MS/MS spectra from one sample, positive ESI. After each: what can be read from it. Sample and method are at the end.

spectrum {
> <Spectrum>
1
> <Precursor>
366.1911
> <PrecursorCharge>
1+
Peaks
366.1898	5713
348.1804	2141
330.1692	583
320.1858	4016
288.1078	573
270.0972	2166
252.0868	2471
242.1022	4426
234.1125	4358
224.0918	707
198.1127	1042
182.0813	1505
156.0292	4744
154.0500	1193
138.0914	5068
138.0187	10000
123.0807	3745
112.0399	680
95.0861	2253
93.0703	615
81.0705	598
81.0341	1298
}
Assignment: Likely formula C19H27NO6 ([M+H]+, ion C19H28NO6+). Estimated probability 0.98. Retention 14.9 min.
Peaks: 366.1898 precursor; 348.1804 C19H26NO5+; 320.1858 C18H26NO4+; 270.0972 C12H16NO6+; 252.0868 C12H14NO5+; 242.1022 C11H16NO5+; 234.1125 C13H16NO3+; 224.0918 C11H14NO4+; 198.1127 C10H16NO3+; 182.0813 C9H12NO3+; 156.0292 C6H6NO4+; 154.0500 C7H8NO3+; 138.0914 C8H12NO+; 138.0187 C6H4NO3+; 123.0807 C8H11O+; 112.0399 C5H6NO2+; 95.0861 C7H11+; 93.0703 C7H9+; 81.0705 C6H9+; 81.0341 C5H5O+
Possible structures for C19H27NO6 [M+H]+ (probability): 0.45 Harzianic acid, CCCC=CC=CC(O)=C1C(=O)C(CC(O)(C(=O)O)C(C)C)N(C)C1=O; 0.55 other

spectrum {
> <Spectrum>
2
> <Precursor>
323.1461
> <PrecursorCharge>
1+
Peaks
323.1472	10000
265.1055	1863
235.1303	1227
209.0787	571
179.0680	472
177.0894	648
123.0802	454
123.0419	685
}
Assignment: Likely formula C15H24O6 ([M+Na]+, ion C15H24NaO6+). Estimated probability 0.96. Retention 14.9 min.
Peaks: 323.1472 precursor; 265.1055 C12H18NaO5+; 235.1303 C12H20NaO3+; 209.0787 C9H14NaO4+; 179.0680 C8H12NaO3+; 177.0894 C9H14NaO2+; 123.0802 C8H11O+; 123.0419 C5H8NaO2+

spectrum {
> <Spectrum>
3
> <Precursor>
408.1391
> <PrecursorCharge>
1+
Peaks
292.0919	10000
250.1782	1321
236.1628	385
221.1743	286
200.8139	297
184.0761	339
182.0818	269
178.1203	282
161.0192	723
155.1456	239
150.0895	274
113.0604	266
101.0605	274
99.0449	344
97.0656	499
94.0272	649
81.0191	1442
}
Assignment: Unknown. Retention 14.9 min.

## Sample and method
Organism: Streptomyces cattleya
Acquired on: Q Exactive
Sample metadata: extract: PBS; medium: R5A; genotype: wild type
Dataset: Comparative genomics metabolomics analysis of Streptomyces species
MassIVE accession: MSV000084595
